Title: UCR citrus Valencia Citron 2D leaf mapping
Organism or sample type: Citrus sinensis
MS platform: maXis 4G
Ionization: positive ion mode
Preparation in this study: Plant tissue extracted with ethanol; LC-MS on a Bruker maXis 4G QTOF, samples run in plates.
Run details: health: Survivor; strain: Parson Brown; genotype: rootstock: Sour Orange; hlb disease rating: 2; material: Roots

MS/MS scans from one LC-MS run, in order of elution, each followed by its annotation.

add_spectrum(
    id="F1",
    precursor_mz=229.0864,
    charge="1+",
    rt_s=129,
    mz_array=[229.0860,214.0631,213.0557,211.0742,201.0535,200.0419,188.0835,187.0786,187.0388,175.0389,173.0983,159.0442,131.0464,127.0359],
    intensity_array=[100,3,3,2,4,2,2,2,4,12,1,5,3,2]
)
Ion formula C14H13O3+; adduct and structure open. Possibly formed in the source.
Fragment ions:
- 159.0442 C10H7O2+ (C4H6O lost)
- 175.0389 C10H7O3+ (C4H6 lost)
- 187.0388 C11H7O3+ (C3H6 lost)
- 188.0835 C12H12O2+•
- 214.0631 C13H10O3+•
- 229.0860 precursor

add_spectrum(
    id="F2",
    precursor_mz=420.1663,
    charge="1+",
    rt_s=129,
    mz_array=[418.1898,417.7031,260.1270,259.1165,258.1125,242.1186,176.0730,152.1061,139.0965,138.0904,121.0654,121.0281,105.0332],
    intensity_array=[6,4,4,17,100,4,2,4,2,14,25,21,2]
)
Likely formula C21H25NO8 ([M+H]+, ion C21H26NO8+).
Chance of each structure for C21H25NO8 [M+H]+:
- O=C(NCCc1ccc(O)cc1)c1ccccc1OC1OC(CO)C(O)C(O)C1O (in silico): 0.14
- O=C(NCCc1ccc(OC2OC(CO)C(O)C(O)C2O)cc1)c1ccc(O)cc1 (in silico): 0.04
- O=C(NCCc1ccc(O)cc1)c1ccc(OC2OC(CO)C(O)C(O)C2O)cc1 (in silico): 0.03
- something else: 0.79
Fragment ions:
- 121.0281 C7H5O2+
- 121.0654 C8H9O+
- 138.0904 C8H12NO+
- 258.1125 C15H16NO3+
- 260.1270 C15H18NO3+

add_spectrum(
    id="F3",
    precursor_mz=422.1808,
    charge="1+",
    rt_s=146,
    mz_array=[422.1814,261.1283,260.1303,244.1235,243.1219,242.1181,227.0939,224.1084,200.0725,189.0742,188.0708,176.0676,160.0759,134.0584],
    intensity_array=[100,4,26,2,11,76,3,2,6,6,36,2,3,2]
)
Likely formula C21H27NO8 ([M+H]+, ion C21H28NO8+).
Fragment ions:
- 188.0708 C11H10NO2+
- 242.1181 C15H16NO2+
- 261.1283 C19H17O+
- 422.1814 precursor

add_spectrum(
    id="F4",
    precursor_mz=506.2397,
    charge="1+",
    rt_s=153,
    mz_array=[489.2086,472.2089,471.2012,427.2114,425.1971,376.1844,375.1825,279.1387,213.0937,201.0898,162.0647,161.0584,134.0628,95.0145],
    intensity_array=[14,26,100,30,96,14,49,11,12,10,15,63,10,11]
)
Ion formula C26H36NO9+; adduct and structure open.
Fragment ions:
- 279.1387 C19H19O2+
- 375.1825 C24H25NO3+•
- 425.1971 C25H29O6+ (CH7NO3 lost)
- 427.2114 C25H31O6+ (CH5NO3 lost)
- 471.2012 C26H31O8+ (H2O + NH3 lost)
- 472.2089 C26H32O8+•

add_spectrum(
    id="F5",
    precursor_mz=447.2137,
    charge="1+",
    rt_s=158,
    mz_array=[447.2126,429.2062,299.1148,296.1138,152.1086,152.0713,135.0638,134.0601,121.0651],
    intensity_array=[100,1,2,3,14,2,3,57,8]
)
Likely formula C23H30N2O7 ([M+H]+, ion C23H31N2O7+). Likely class: Benzene and substituted derivatives.
Chance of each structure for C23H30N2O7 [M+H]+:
- CNCCc1ccc(OC2OC(COC(=O)c3ccccc3NC)C(O)C(O)C2O)cc1 (in silico): 0.18
- something else: 0.82
Fragment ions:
- 121.0651 C8H9O+
- 134.0601 C8H8NO+
- 296.1138 C14H18NO6+
- 447.2126 precursor

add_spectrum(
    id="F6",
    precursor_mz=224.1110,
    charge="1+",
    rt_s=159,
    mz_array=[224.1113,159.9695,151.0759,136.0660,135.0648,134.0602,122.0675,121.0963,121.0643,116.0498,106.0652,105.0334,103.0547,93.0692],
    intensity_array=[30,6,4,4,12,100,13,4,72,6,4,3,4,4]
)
Ion formula C12H18NOS+; adduct and structure open.
Chance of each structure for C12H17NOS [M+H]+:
- S-butyl 2-(methylamino)benzenecarbothioate, CCCCSC(=O)c1ccccc1NC: 0.12
- something else: 0.88
Fragment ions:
- 103.0547 C8H7+
- 116.0498 C8H6N+
- 121.0643 C8H9O+
- 134.0602 C8H8NO+ (C4H10S lost)
- 224.1113 precursor

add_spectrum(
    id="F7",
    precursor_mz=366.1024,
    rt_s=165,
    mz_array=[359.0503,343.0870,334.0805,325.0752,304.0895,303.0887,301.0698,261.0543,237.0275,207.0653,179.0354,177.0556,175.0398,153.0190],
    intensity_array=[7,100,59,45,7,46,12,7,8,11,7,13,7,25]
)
Unknown.

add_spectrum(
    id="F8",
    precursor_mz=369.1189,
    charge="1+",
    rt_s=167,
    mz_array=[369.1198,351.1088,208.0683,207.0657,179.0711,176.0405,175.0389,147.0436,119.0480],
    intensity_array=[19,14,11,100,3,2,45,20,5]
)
Ion formula C17H21O9+; adduct and structure open.
Fragment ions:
- 147.0436 C9H7O2+
- 175.0389 C10H7O3+
- 207.0657 C11H11O4+
- 369.1198 precursor

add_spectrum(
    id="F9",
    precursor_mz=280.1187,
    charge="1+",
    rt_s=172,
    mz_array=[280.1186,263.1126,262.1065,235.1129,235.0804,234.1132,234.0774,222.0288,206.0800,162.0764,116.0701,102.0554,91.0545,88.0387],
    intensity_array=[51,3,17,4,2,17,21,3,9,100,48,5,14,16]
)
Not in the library, but it fragments like N-Phenylacetylglutamic acid (O=C(O)CCC(NC(=O)Cc1ccccc1)C(=O)O) offset by +14.0157 = +CH2. (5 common, 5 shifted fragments) So [M+H]+ of C14H17NO5. The link is tentative.
Fragment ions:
- 88.0387 C3H6NO2+
- 91.0545 C7H7+
- 102.0554 C4H8NO2+
- 116.0701 C5H10NO2+
- 162.0764 C6H12NO4+
- 234.1132 C13H16NO3+ (CH2O2 lost)
- 262.1065 C14H16NO4+ (H2O lost)
- 280.1186 precursor

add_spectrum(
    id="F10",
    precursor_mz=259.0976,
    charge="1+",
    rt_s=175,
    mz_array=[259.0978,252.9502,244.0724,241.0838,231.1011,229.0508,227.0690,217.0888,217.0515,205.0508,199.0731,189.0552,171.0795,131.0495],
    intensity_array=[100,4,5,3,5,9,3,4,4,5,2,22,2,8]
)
Ion formula C15H15O4+; adduct and structure open.
Fragment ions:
- 131.0495 C9H7O+
- 171.0795 C12H11O+ (C3H4O3 lost)
- 189.0552 C11H9O3+ (C4H6O lost)
- 231.1011 C14H15O3+ (CO lost)
- 244.0724 C14H12O4+•
- 259.0978 precursor

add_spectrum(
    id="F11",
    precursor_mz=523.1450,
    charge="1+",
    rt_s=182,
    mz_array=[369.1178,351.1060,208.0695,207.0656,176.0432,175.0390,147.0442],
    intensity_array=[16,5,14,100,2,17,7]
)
Likely formula C24H26O13 ([M+H]+, ion C24H27O13+).
Fragment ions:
- 147.0442 C9H7O2+
- 175.0390 C10H7O3+
- 207.0656 C11H11O4+
- 351.1060 C17H19O8+
- 369.1178 C17H21O9+

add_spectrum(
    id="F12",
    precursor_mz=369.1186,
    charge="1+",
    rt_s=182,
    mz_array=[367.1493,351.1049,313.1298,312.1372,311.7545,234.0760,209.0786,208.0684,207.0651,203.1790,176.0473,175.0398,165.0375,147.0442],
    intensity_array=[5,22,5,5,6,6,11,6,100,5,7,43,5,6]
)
Ion formula C17H21O9+; adduct and structure open. Possibly formed in the source.
Fragment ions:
- 147.0442 C9H7O2+
- 175.0398 C10H7O3+
- 207.0651 C11H11O4+

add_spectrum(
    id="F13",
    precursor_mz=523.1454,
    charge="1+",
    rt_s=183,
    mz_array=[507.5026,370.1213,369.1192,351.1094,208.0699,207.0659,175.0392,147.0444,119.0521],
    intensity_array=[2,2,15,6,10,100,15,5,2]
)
Likely formula C24H26O13 ([M+H]+, ion C24H27O13+).
Fragment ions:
- 147.0444 C9H7O2+
- 175.0392 C10H7O3+
- 207.0659 C11H11O4+
- 369.1192 C17H21O9+

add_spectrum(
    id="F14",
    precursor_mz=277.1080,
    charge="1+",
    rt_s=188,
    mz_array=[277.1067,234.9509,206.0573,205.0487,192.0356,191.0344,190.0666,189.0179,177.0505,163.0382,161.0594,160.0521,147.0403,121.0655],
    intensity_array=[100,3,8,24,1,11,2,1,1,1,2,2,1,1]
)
Likely formula C15H16O5 ([M+H]+, ion C15H17O5+).
Fragment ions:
- 121.0655 C8H9O+
- 161.0594 C10H9O2+
- 163.0382 C9H7O3+
- 191.0344 C10H7O4+ (C5H10O lost)
- 205.0487 C11H9O4+ (C4H8O lost)
- 206.0573 C11H10O4+•
- 277.1067 precursor

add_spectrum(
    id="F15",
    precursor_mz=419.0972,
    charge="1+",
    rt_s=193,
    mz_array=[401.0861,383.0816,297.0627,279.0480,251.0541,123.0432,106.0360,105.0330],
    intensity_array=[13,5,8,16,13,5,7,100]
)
Ion formula C20H19O10+; adduct and structure open. Likely class: Organooxygen compounds.
Fragment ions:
- 105.0330 C7H5O+
- 123.0432 C7H7O2+
- 251.0541 C12H11O6+
- 401.0861 C20H17O9+ (H2O lost)

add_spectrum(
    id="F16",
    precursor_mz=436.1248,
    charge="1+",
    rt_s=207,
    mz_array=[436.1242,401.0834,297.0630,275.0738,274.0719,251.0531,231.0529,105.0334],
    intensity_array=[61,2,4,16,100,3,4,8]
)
Likely formula C20H21NO10 ([M+H]+, ion C20H22NO10+).
Fragment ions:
- 105.0334 C7H5O+
- 274.0719 C14H12NO5+
- 436.1242 precursor

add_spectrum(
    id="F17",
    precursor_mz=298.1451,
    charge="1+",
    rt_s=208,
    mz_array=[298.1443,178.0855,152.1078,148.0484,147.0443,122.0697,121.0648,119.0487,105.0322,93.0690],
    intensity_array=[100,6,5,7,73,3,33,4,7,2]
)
Ion formula C18H20NO3+; adduct and structure open.
Fragment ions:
- 119.0487 C8H7O+
- 121.0648 C8H9O+
- 147.0443 C9H7O2+
- 152.1078 C9H14NO+
- 178.0855 C10H12NO2+
- 298.1443 precursor

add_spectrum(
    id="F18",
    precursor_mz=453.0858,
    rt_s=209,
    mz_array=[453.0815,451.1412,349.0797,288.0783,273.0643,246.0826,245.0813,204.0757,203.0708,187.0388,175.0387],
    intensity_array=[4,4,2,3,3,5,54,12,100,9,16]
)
Unknown.

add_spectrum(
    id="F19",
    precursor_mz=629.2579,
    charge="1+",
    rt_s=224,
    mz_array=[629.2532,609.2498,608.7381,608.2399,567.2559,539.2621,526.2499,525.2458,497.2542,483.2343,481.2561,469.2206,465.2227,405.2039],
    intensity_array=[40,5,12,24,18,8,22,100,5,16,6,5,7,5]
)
Likely formula C31H42O12 ([M+Na]+, ion C31H42NaO12+).
Fragment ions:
- 405.2039 C24H30NaO4+
- 465.2227 C26H34NaO6+
- 481.2561 C27H38NaO6+
- 483.2343 C26H36NaO7+
- 497.2542 C29H37O7+
- 525.2458 C28H38NaO8+
- 567.2559 C30H40NaO9+ (CH2O3 lost)
- 629.2532 precursor

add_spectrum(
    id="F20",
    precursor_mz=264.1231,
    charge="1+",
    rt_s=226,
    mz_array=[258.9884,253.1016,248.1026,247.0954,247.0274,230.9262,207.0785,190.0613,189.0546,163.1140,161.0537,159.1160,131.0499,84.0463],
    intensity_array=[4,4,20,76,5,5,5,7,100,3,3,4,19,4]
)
Ion formula C14H18NO4+; adduct and structure open. This ion alone may not settle the call.
Fragment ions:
- 131.0499 C9H7O+
- 159.1160 C12H15+
- 189.0546 C11H9O3+ (C3H9NO lost)
- 247.0954 C14H15O4+ (NH3 lost)

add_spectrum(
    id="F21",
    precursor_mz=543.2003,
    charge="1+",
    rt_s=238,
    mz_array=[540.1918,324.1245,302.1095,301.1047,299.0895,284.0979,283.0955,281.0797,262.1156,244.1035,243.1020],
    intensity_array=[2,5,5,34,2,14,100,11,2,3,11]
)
Ion formula C30H32NaO8+; adduct and structure open.
Fragment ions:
- 243.1020 C15H15O3+
- 281.0797 C17H13O4+
- 283.0955 C17H15O4+
- 301.1047 C15H18NaO5+

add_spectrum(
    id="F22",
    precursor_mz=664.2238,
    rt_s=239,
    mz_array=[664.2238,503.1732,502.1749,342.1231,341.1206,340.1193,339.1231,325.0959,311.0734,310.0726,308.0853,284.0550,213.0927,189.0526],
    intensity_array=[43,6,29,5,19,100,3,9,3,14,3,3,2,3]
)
Unassigned.

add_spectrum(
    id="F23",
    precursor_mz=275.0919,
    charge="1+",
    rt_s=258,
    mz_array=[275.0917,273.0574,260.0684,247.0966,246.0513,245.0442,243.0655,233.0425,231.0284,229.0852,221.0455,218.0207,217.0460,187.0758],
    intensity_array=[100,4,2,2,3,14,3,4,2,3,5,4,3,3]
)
Likely formula C15H14O5 ([M+H]+, ion C15H15O5+). Likely class: Coumarins and derivatives.
Fragment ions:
- 187.0758 C12H11O2+ (C3H4O3 lost)
- 218.0207 C11H6O5+•
- 229.0852 C14H13O3+ (CH2O2 lost)
- 231.0284 C12H7O5+ (C3H8 lost)
- 243.0655 C14H11O4+ (CH4O lost)
- 245.0442 C13H9O5+ (C2H6 lost)
- 246.0513 C13H10O5+•
- 247.0966 C14H15O4+ (CO lost)
- 260.0684 C14H12O5+•
- 275.0917 precursor

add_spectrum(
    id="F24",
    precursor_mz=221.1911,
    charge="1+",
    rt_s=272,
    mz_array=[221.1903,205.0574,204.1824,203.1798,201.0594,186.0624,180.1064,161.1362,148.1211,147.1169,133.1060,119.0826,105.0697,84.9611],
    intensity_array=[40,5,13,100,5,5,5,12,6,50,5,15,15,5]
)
Ion formula C15H25O+; adduct and structure open.
Fragment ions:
- 105.0697 C8H9+
- 147.1169 C11H15+ (C4H10O lost)
- 203.1798 C15H23+ (H2O lost)
- 221.1903 precursor

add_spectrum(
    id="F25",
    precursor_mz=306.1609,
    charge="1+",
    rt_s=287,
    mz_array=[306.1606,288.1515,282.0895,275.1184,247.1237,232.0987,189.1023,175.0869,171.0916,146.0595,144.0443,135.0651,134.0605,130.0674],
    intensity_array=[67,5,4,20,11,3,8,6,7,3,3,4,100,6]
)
Likely formula C19H19N3O ([M+H]+, ion C19H20N3O+).
Fragment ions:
- 134.0605 C8H8NO+
- 171.0916 C11H11N2+
- 175.0869 C10H11N2O+
- 189.1023 C11H13N2O+
- 247.1237 C17H15N2+ (C2H5NO lost)
- 275.1184 C18H15N2O+ (CH5N lost)
- 306.1606 precursor

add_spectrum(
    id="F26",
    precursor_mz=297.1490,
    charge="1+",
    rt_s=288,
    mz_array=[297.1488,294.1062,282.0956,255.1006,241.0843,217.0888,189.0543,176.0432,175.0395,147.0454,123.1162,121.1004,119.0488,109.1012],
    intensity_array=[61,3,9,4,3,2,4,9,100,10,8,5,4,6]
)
Ion formula C19H21O3+; adduct and structure open.
Fragment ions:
- 109.1012 C8H13+
- 121.1004 C9H13+
- 123.1162 C9H15+
- 175.0395 C10H7O3+
- 255.1006 C16H15O3+ (C3H6 lost)
- 297.1488 precursor

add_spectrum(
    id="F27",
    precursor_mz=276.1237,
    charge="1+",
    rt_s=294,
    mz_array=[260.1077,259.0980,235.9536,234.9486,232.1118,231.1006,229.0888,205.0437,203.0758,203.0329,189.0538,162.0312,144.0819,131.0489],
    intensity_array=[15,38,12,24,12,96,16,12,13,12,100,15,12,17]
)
Ion formula C15H18NO4+; adduct and structure open.
Fragment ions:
- 131.0489 C9H7O+
- 162.0312 C9H6O3+•
- 189.0538 C11H9O3+ (C4H9NO lost)
- 203.0329 C11H7O4+ (C4H11N lost)
- 231.1006 C14H15O3+ (CH3NO lost)

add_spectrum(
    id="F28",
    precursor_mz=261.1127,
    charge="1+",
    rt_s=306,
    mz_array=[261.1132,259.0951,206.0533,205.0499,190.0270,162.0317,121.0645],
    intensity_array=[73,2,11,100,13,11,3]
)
Likely formula C15H16O4 ([M+H]+, ion C15H17O4+).
Fragment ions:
- 162.0317 C9H6O3+•
- 205.0499 C11H9O4+ (C4H8 lost)
- 261.1132 precursor

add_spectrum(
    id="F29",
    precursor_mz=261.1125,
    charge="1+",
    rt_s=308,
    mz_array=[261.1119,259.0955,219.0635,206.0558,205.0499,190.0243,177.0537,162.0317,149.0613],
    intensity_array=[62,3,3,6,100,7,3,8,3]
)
Likely formula C15H16O4 ([M+H]+, ion C15H17O4+).
Fragment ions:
- 205.0499 C11H9O4+ (C4H8 lost)
- 261.1119 precursor

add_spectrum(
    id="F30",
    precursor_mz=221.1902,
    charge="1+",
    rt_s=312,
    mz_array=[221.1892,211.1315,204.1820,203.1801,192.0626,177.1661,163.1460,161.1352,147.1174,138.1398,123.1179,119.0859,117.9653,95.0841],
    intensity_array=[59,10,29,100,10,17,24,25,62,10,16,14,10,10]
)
Ion formula C15H25O+; adduct and structure open.
Chance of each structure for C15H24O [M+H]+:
- b-Caryophyllene oxide, C=C1CCC2OC2(C)CCC2C1CC2(C)C: 0.07
- Salvial-4(14)-en-1-one, C=C1CCC(=O)C2(C)CCC(C(C)C)C2C1: 0.06
- something else: 0.87
Fragment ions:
- 119.0859 C9H11+
- 147.1174 C11H15+ (C4H10O lost)
- 203.1801 C15H23+ (H2O lost)
- 221.1892 precursor

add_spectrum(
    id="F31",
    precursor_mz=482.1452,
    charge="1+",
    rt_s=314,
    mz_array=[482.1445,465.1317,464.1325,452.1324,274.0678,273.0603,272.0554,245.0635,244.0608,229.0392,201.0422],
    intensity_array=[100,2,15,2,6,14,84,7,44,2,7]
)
Likely formula C25H23NO9 ([M+H]+, ion C25H24NO9+).
Fragment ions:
- 244.0608 C13H10NO4+
- 272.0554 C14H10NO5+
- 464.1325 C25H22NO8+ (H2O lost)
- 482.1445 precursor

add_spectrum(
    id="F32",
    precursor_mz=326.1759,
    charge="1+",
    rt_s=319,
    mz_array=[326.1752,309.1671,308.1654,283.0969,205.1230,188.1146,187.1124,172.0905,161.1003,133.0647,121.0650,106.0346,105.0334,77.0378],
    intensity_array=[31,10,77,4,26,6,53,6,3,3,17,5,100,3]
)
Likely formula C20H23NO3 ([M+H]+, ion C20H24NO3+).
Fragment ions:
- 105.0334 C7H5O+
- 121.0650 C8H9O+
- 187.1124 C13H15O+
- 205.1230 C13H17O2+
- 308.1654 C20H22NO2+ (H2O lost)
- 326.1752 precursor

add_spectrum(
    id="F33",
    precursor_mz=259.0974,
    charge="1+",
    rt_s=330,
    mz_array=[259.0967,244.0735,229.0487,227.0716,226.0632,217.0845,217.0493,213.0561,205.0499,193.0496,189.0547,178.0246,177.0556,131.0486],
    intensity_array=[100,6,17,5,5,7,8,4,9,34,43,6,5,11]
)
Ion formula C15H15O4+; adduct and structure open.
Fragment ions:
- 131.0486 C9H7O+
- 189.0547 C11H9O3+ (C4H6O lost)
- 193.0496 C10H9O4+ (C5H6 lost)
- 205.0499 C11H9O4+ (C4H6 lost)
- 217.0493 C12H9O4+ (C3H6 lost)
- 226.0632 C14H10O3+•
- 229.0487 C13H9O4+ (C2H6 lost)
- 244.0735 C14H12O4+•
- 259.0967 precursor
